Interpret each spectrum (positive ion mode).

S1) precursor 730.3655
418.9119 : 7
335.1305 : 8
335.0910 : 16 C20H15O5+
285.2212 : 100 C20H29O+
243.1738 : 7 C17H23O+
231.0501 : 21 C9H11O7+
201.1275 : 13 C14H17O+
189.1273 : 19 C13H17O+
145.0494 : 12 C6H9O4+
127.0393 : 36 C6H7O3+
109.0288 : 9 C6H5O2+
105.0187 : 51 C3H5O4+
97.0289 : 8 C5H5O2+
85.0290 : 26 C4H5O2+
Identity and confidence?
Likely formula C35H52O15 ([M+NH4]+, ion C35H56NO15+). Class: Prenol lipids. Observed at 6.4 min.

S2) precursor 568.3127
335.1432 : 15
285.2214 : 100 C20H29O+
243.1745 : 10 C17H23O+
231.0492 : 17
201.1275 : 14 C14H17O+
189.1275 : 39 C13H17O+
159.0291 : 13 C6H7O5+
149.0964 : 16 C10H13O+
145.0494 : 29 C6H9O4+
127.0396 : 45 C6H7O3+
109.0285 : 12 C6H5O2+
105.0188 : 29 C3H5O4+
97.0290 : 11 C5H5O2+
85.0290 : 52 C4H5O2+
Which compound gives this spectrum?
Likely formula C29H42O10 ([M+NH4]+, ion C29H46NO10+). Class: Prenol lipids. Observed at 6.8 min.

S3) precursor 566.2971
531.2587 : 45 C29H39O9+ (H2O + NH3 lost)
283.2057 : 100 C20H27O+
281.1906 : 17 C20H25O+
241.1582 : 17 C17H21O+
231.0499 : 33 C9H11O7+
213.1275 : 28 C15H17O+
189.1275 : 68 C13H17O+
159.0287 : 16 C6H7O5+
145.0496 : 45 C6H9O4+
127.0391 : 64 C6H7O3+
109.0288 : 20 C6H5O2+
105.0186 : 40 C3H5O4+
97.0289 : 18 C5H5O2+
85.0290 : 52 C4H5O2+
Best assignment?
Likely formula C29H40O10 ([M+NH4]+, ion C29H44NO10+). Observed at 6.7 min.

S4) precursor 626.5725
626.5682 : 11 precursor
608.5614 : 100 C38H74NO4+ (H2O lost)
590.5493 : 24 C38H72NO3+ (2 H2O lost)
572.5393 : 7
328.3212 : 11 C20H42NO2+
316.2850 : 8 C18H38NO3+
298.2746 : 26 C18H36NO2+
280.2638 : 66 C18H34NO+
263.2374 : 14 C18H31O+
262.2529 : 56 C18H32N+
245.2267 : 11 C18H29+
119.0859 : 7 C9H11+
83.0861 : 7 C6H11+
60.0452 : 61 C2H6NO+
Best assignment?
The ion is C38H76NO5+. Observed at 7.8 min.

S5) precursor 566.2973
531.2617 : 26 C29H39O9+ (H2O + NH3 lost)
283.2058 : 100 C20H27O+
281.1896 : 23 C20H25O+
231.0502 : 25 C9H11O7+
213.1277 : 45 C15H17O+
189.1273 : 77 C13H17O+
163.1120 : 25 C11H15O+
159.0288 : 30 C6H7O5+
145.0495 : 56 C6H9O4+
127.0392 : 90 C6H7O3+
109.0287 : 26 C6H5O2+
105.0188 : 59 C3H5O4+
97.0289 : 28 C5H5O2+
85.0290 : 73 C4H5O2+
Annotation?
Likely formula C29H40O10 ([M+NH4]+, ion C29H44NO10+). Observed at 6.2 min.

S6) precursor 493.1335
493.1314 : 71 precursor
449.1417 : 9 C20H26NaO10+ (CO2 lost)
373.1106 : 100 C14H22NaO10+ (C7H4O2 lost)
355.1007 : 48 C14H20NaO9+ (C7H6O3 lost)
335.0314 : 20
334.9958 : 7
331.0810 : 68
329.1206 : 27 C13H22NaO8+ (C8H4O4 lost)
311.1104 : 16 C13H20NaO7+ (C8H6O5 lost)
285.2794 : 7
271.0408 : 12
245.0807 : 32 C14H13O4+
127.0384 : 8 C6H7O3+
91.0550 : 10 C7H7+
Identity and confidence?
Likely formula C21H26O12 ([M+Na]+, ion C21H26NaO12+). Observed at 5.9 min.
Structure candidates for C21H26O12 [M+Na]+, most likely first: CC(=CCOC(=O)c1ccccc1O)COC1OC(COC(=O)CC(=O)O)C(O)C(O)C1O (in silico) 0.10; none of these 0.90

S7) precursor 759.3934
759.3923 : 100 precursor
715.4024 : 11 C38H60NaO11+ (CO2 lost)
434.7096 : 3
289.0529 : 11 C9H14NaO9+
245.0621 : 4
167.1571 : 3
Best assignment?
The ion is C39H60NaO13+. Observed at 5.7 min.

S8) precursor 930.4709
457.3315 : 73 C29H45O4+
439.3210 : 75 C29H43O3+
421.3083 : 16
411.3259 : 21 C28H43O2+
393.3154 : 25 C28H41O+
249.0604 : 19 C9H13O8+
231.0501 : 56 C9H11O7+
145.0496 : 50 C6H9O4+
127.0392 : 100 C6H7O3+
109.0287 : 31 C6H5O2+
105.0186 : 85 C3H5O4+
97.0289 : 26 C5H5O2+
87.0082 : 17 C3H3O3+
85.0290 : 74 C4H5O2+
Which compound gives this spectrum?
Likely formula C45H68O19 ([M+NH4]+, ion C45H72NO19+). Observed at 5.6 min.

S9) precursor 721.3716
721.3721 : 100 precursor
597.8333 : 2
336.4020 : 2
290.6940 : 2
267.1578 : 2 C13H24NaO4+
223.1305 : 11 C11H20NaO3+
193.1192 : 13
184.0735 : 3 C9H12O4+•
179.1040 : 9 C9H16NaO2+
177.0882 : 20 C9H14NaO2+
136.0266 : 2
52.9556 : 2
What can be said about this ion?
Likely formula C43H54O8 ([M+Na]+, ion C43H54NaO8+). Class: Benzene and substituted derivatives. Another ion of the same compound would help confirm this. Observed at 7.8 min.

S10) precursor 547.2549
299.2003 : 16 C20H27O2+
283.2052 : 33 C20H27O+
281.1902 : 100 C20H25O+
269.1906 : 10 C19H25O+
255.1744 : 13 C18H23O+
241.1578 : 17
239.1430 : 65 C17H19O+
189.1277 : 54 C13H17O+
175.1112 : 16 C12H15O+
159.0287 : 11 C6H7O5+
149.0965 : 11 C10H13O+
127.0394 : 26 C6H7O3+
109.0286 : 13 C6H5O2+
85.0290 : 21 C4H5O2+
What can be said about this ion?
The ion is C29H39O10+. Observed at 6.0 min.

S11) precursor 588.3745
133.1015 : 41 C10H13+
131.0856 : 41 C10H11+
119.0858 : 61 C9H11+
109.1017 : 41 C8H13+
107.0860 : 83 C8H11+
105.0704 : 73 C8H9+
95.0861 : 59 C7H11+
95.0496 : 55 C6H7O+
93.0703 : 94 C7H9+
91.0548 : 67 C7H7+
83.0498 : 42 C5H7O+
81.0705 : 100 C6H9+
79.0549 : 79 C6H7+
67.0551 : 58 C5H7+
What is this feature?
Likely formula C30H50O10 ([M+NH4]+, ion C30H54NO10+). Observed at 7.6 min.

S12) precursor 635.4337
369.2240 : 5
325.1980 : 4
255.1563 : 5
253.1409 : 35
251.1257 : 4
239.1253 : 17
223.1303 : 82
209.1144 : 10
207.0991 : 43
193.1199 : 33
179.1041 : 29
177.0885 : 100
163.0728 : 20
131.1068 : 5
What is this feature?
Not annotated. Observed at 7.5 min.

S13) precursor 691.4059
691.4037 : 9 precursor
425.3413 : 100 C29H45O2+
407.3306 : 18 C29H43O+
389.3208 : 9 C29H41+
219.1740 : 8 C15H23O+
201.1637 : 39 C15H21+
189.1637 : 26 C14H21+
187.1481 : 15 C14H19+
175.1483 : 5 C13H19+
173.1326 : 33 C13H17+
163.1482 : 8 C12H19+
161.1325 : 11 C12H17+
159.1172 : 5 C12H15+
119.0859 : 5 C9H11+
Which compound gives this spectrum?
The ion is C38H59O11+. Observed at 5.7 min.

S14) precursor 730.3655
285.2216 : 100 C20H29O+
283.2064 : 9 C20H27O+
249.0605 : 5 C9H13O8+
243.1743 : 6 C17H23O+
231.0505 : 13 C9H11O7+
201.1274 : 5 C14H17O+
189.1277 : 14 C13H17O+
159.0291 : 5 C6H7O5+
145.0499 : 17 C6H9O4+
127.0393 : 31 C6H7O3+
109.0288 : 6 C6H5O2+
105.0186 : 19 C3H5O4+
97.0289 : 5 C5H5O2+
85.0291 : 18 C4H5O2+
What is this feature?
Likely formula C35H52O15 ([M+NH4]+, ion C35H56NO15+). Class: Prenol lipids. Observed at 5.8 min.

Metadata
Sample origin: Pycnanthemum virginianum
Mass spectrometer: Orbitrap Fusion
Run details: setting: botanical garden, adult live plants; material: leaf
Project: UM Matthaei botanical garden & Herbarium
